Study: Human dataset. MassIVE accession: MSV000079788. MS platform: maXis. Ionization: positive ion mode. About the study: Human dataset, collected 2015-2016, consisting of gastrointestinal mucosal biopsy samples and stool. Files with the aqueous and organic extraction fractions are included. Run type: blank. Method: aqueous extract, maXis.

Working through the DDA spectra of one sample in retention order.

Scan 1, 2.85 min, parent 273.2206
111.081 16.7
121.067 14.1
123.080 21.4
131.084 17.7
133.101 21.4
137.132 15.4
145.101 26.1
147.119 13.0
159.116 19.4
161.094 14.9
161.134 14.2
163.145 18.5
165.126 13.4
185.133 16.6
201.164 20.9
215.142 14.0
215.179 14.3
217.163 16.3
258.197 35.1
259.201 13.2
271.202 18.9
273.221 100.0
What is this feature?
Likely formula C19H28O ([M+H]+, ion C19H29O+). Confidence 0.91.
Assigned peaks: 273.221: precursor; 215.179: C16H23+; 215.142: C15H19O+; 201.164: C15H21+; 185.133: C14H17+; 165.126: C11H17O+; 159.116: C12H15+; 145.101: C11H13+; 137.132: C10H17+; 133.101: C10H13+; 131.084: C10H11+; 123.080: C8H11O+; 111.081: C7H11O+

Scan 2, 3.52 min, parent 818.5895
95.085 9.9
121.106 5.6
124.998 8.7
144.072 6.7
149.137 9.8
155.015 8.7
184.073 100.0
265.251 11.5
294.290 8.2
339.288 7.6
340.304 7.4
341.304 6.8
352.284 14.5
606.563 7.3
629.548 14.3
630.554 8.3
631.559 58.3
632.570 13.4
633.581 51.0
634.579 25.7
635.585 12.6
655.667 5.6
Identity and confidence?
Level 3: PS 38:1 | C44H84NO10P | [M+H]+. Sum composition; the individual chains are not resolved.
Assigned peaks: 634.579: C40H76NO4+; 633.581: C41H77O4+; 632.570: C37H79NO4P+; 630.554: C37H77NO4P+; 629.548: C41H73O4+; 606.563: C42H72NO+; 352.284: C21H38NO3+; 341.304: C21H41O3+; 339.288: C21H39O3+; 265.251: C18H33O+; 95.085: C7H11+

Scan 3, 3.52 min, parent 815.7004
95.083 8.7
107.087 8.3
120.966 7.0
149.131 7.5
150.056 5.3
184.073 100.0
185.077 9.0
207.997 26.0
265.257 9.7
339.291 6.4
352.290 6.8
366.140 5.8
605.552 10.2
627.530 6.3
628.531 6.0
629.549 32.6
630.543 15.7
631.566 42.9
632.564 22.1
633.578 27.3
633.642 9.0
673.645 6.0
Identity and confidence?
SM 42:1;O2, C47H95N2O6P, [M+H]+; sphingomyelin by its class-specific fragments.
Assigned peaks: 184.073: C5H15NO4P+; 150.056: C8H8NO2+; 149.131: C11H17+

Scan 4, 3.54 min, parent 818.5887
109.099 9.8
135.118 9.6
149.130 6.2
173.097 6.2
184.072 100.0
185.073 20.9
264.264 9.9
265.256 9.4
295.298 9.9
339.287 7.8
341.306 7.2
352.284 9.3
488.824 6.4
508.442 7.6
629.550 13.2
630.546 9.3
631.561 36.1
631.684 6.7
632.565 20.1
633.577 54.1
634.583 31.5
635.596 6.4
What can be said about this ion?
Lipid: PS 38:1 (C44H84NO10P, [M+H]+).
Assigned peaks: 635.596: C41H79O4+; 634.583: C37H81NO4P+; 630.546: C40H72NO4+; 629.550: C41H73O4+; 352.284: C21H38NO3+; 341.306: C21H41O3+; 339.287: C21H39O3+; 295.298: C20H39O+

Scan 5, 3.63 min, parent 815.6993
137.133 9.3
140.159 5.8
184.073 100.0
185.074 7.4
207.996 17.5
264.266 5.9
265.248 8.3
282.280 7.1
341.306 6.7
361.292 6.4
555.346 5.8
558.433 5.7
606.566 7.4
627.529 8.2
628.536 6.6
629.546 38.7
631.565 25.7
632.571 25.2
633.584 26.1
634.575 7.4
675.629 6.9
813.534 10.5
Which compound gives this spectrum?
SM 42:1;O2, C47H95N2O6P, [M+H]+; sphingomyelin by its class-specific fragments.
Assigned peaks: 632.571: C37H79NO4P+; 282.280: C18H36NO+; 264.266: C18H34N+; 184.073: C5H15NO4P+; 137.133: C10H17+

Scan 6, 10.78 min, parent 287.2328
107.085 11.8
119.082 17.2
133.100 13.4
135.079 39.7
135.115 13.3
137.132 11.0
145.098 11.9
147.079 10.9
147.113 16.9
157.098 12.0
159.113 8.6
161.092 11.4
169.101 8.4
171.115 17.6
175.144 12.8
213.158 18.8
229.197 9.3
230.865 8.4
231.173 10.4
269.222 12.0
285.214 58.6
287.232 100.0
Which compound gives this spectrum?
Formula only (level 4): C15H30N2O3, [M+H]+.
Assigned peaks: 287.232: precursor; 269.222: C15H29N2O2+; 213.158: C11H21N2O2+; 175.144: C8H19N2O2+; 161.092: C6H13N2O3+; 159.113: C7H15N2O2+; 157.098: C7H13N2O2+; 147.113: C6H15N2O2+; 147.079: C10H11O+; 145.098: C6H13N2O2+; 137.132: C10H17+; 135.115: C10H15+; 135.079: C9H11O+; 133.100: C10H13+; 119.082: C4H11N2O2+; 107.085: C8H11+

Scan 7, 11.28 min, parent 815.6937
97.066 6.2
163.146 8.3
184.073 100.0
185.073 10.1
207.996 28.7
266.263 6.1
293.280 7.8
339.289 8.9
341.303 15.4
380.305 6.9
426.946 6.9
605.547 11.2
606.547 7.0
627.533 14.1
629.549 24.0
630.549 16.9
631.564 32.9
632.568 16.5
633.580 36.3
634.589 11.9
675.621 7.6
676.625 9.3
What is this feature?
Level 3: SM 42:1;O2 | C47H95N2O6P | [M+H]+.
Assigned peaks: 341.303: C21H41O3+; 184.073: C5H15NO4P+; 97.066: C6H9O+

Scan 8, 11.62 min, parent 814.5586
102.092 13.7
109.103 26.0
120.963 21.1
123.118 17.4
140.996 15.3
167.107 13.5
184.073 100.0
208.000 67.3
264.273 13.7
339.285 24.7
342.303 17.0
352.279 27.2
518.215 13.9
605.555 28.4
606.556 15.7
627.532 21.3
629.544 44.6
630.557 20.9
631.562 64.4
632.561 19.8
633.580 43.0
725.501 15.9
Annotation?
Level 3: PS 38:3 | C44H80NO10P | [M+H]+.
Assigned peaks: 633.580: C41H77O4+; 632.561: C40H74NO4+; 631.562: C41H75O4+; 630.557: C37H77NO4P+; 627.532: C41H71O4+; 518.215: C23H37NO10P+; 339.285: C21H39O3+; 208.000: C5H7NO6P+; 167.107: C10H15O2+; 140.996: C2H6O5P+; 123.118: C9H15+; 102.092: C5H12NO+

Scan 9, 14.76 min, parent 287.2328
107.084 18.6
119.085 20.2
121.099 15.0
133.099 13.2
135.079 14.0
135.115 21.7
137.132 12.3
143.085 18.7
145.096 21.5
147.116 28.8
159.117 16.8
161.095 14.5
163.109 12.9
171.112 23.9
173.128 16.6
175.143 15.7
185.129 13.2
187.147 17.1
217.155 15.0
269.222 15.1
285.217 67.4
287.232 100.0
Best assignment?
Best formula C15H30N2O3 as [M+H]+; not identified further.
Assigned peaks: 287.232: precursor; 269.222: C15H29N2O2+; 217.155: C10H21N2O3+; 187.147: C14H19+; 185.129: C9H17N2O2+; 175.143: C8H19N2O2+; 173.128: C8H17N2O2+; 171.112: C8H15N2O2+; 159.117: C12H15+; 147.116: C11H15+; 145.096: C6H13N2O2+; 143.085: C11H11+; 137.132: C10H17+; 135.079: C9H11O+; 121.099: C9H13+; 119.085: C9H11+; 107.084: C8H11+

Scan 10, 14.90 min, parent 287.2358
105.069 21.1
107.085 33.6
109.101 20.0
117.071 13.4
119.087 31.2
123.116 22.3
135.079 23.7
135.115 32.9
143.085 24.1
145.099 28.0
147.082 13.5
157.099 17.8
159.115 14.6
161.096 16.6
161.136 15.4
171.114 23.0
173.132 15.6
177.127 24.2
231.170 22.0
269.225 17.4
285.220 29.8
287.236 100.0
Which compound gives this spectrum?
Composition C20H31O+; not identified further. Confidence 0.99.
Assigned peaks: 287.236: precursor; 269.225: C20H29+; 177.127: C12H17O+; 173.132: C13H17+; 161.096: C11H13O+; 159.115: C12H15+; 145.099: C11H13+; 143.085: C11H11+; 135.115: C10H15+; 135.079: C9H11O+; 123.116: C9H15+; 117.071: C9H9+; 109.101: C8H13+; 107.085: C8H11+; 105.069: C8H9+

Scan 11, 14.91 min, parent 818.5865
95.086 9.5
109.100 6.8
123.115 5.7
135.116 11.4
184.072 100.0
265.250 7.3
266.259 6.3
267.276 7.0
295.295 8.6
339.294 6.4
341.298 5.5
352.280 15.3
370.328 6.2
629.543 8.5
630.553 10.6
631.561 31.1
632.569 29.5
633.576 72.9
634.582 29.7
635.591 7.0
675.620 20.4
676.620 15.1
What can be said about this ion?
PS 38:1, C44H84NO10P, [M+H]+; phosphatidylserine by its class-specific fragments.
Assigned peaks: 676.620: C43H82NO4+; 632.569: C37H79NO4P+; 630.553: C37H77NO4P+; 370.328: C22H44NO3+; 265.250: C18H33O+; 135.116: C10H15+; 109.100: C8H13+; 95.086: C7H11+

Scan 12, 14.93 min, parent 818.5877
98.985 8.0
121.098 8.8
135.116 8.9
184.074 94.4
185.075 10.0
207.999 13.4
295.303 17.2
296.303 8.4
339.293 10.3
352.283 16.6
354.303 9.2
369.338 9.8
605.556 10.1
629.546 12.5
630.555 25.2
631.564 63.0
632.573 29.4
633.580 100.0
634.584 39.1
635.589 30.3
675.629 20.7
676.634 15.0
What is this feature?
phosphatidylserine; PS 38:1; C44H84NO10P; [M+H]+. Sum composition; the individual chains are not resolved.
Assigned peaks: 633.580: C41H77O4+; 632.573: C37H79NO4P+; 631.564: C41H75O4+; 630.555: C37H77NO4P+; 629.546: C41H73O4+; 352.283: C21H38NO3+; 207.999: C5H7NO6P+; 135.116: C10H15+; 98.985: H4O4P+
